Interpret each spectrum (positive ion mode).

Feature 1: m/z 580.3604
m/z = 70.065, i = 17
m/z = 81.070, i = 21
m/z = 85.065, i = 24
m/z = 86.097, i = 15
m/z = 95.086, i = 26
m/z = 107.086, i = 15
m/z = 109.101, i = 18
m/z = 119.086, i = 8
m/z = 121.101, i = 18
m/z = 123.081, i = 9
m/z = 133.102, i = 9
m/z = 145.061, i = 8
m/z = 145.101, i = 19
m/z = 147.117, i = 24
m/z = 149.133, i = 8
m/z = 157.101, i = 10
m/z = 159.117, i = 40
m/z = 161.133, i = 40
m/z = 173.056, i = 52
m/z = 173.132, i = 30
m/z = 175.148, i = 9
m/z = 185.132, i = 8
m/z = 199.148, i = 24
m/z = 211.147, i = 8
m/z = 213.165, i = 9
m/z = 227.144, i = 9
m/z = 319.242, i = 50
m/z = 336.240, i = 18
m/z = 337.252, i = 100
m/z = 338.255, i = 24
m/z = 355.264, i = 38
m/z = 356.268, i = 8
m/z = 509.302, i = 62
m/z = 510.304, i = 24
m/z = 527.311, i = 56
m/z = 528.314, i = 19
Likely formula C30H46N2O8 ([M+NH4]+, ion C30H50N3O8+). tR 3.6 min.
Peaks: m/z 70.065 C4H8N+ | m/z 81.070 C6H9+ | m/z 85.065 C5H9O+ | m/z 86.097 C5H12N+ | m/z 95.086 C7H11+ | m/z 107.086 C8H11+ | m/z 109.101 C8H13+ | m/z 119.086 C9H11+ | m/z 121.101 C9H13+ | m/z 123.081 C8H11O+ | m/z 133.102 C10H13+ | m/z 145.061 C5H9N2O3+ | m/z 145.101 C11H13+ | m/z 147.117 C11H15+ | m/z 149.133 C11H17+ | m/z 157.101 C12H13+ | m/z 159.117 C12H15+ | m/z 161.133 C12H17+ | m/z 173.056 C6H9N2O4+ | m/z 173.132 C13H17+ | m/z 175.148 C13H19+ | m/z 185.132 C14H17+ | m/z 199.148 C15H19+ | m/z 211.147 C16H19+ | m/z 213.165 C16H21+ | m/z 227.144 C16H19O+ | m/z 336.240 C19H32N2O3+• | m/z 337.252 C24H33O+ | m/z 355.264 C24H35O2+ | m/z 509.302 C30H41N2O5+ (H9NO3 lost) | m/z 527.311 C30H43N2O6+ (2 H2O + NH3 lost)

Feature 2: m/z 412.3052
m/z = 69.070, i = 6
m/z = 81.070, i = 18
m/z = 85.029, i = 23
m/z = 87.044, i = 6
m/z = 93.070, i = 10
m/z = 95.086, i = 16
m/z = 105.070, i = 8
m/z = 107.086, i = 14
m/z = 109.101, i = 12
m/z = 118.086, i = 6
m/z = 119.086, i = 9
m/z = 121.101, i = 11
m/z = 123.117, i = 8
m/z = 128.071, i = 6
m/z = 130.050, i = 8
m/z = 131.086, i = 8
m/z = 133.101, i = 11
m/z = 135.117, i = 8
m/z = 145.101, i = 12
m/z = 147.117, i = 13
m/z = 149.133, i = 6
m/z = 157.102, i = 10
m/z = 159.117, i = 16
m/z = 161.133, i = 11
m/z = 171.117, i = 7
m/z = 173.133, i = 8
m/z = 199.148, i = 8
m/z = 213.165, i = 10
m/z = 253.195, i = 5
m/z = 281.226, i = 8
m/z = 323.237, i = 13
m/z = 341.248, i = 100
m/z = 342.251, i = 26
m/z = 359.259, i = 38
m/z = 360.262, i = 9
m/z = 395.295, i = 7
The ion is C23H42NO5+. tR 3.9 min.
Peaks: m/z 69.070 C5H9+ | m/z 81.070 C6H9+ | m/z 85.029 C4H5O2+ | m/z 87.044 C4H7O2+ | m/z 93.070 C7H9+ | m/z 95.086 C7H11+ | m/z 105.070 C8H9+ | m/z 107.086 C8H11+ | m/z 109.101 C8H13+ | m/z 119.086 C9H11+ | m/z 121.101 C9H13+ | m/z 123.117 C9H15+ | m/z 131.086 C10H11+ | m/z 133.101 C10H13+ | m/z 135.117 C10H15+ | m/z 145.101 C11H13+ | m/z 147.117 C11H15+ | m/z 149.133 C11H17+ | m/z 157.102 C12H13+ | m/z 159.117 C12H15+ | m/z 161.133 C12H17+ | m/z 171.117 C13H15+ | m/z 173.133 C13H17+ | m/z 199.148 C15H19+ | m/z 213.165 C16H21+ | m/z 281.226 C21H29+ | m/z 323.237 C23H31O+ (H11NO4 lost) | m/z 341.248 C23H33O2+ (H9NO3 lost) | m/z 359.259 C23H35O3+ (2 H2O + NH3 lost)

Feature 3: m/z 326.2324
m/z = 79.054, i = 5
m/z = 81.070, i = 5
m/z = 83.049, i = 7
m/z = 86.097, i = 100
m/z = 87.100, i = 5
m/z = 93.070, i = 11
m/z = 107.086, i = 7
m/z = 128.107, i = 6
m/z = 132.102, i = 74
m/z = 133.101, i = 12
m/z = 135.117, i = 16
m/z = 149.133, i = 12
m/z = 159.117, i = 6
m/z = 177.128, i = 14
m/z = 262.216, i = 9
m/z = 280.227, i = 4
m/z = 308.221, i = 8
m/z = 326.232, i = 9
Likely formula C18H31NO4 ([M+H]+, ion C18H32NO4+). Class: Carboxylic acids and derivatives. tR 3.9 min.
Structure candidates for C18H31NO4 [M+H]+, most likely first: N-<9,10-dihydrojasmonoyl>-(S)-isoleucine, CCCCCC1C(=O)CCC1CC(=O)NC(C(=O)O)C(C)CC, p=0.21 | other, p=0.79
Peaks: m/z 79.054 C6H7+ | m/z 81.070 C6H9+ | m/z 83.049 C5H7O+ | m/z 86.097 C5H12N+ | m/z 93.070 C7H9+ | m/z 107.086 C8H11+ | m/z 128.107 C7H14NO+ | m/z 132.102 C6H14NO2+ | m/z 133.101 C10H13+ | m/z 135.117 C10H15+ | m/z 149.133 C11H17+ | m/z 159.117 C12H15+ | m/z 177.128 C12H17O+ | m/z 262.216 C17H28NO+ (CH2O2 + H2O lost) | m/z 280.227 C17H30NO2+ (CH2O2 lost) | m/z 308.221 C18H30NO3+ (H2O lost) | m/z 326.232 precursor

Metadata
Sample origin: Mus musculus
Instrument: Q Exactive
Preparation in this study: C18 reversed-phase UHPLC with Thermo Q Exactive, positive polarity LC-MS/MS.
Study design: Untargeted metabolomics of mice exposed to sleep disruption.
Treatment: sleep disruption (group not specified)
Method: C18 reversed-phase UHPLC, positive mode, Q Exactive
Strain: C57BL/6N
Title: ONR MouseStudy
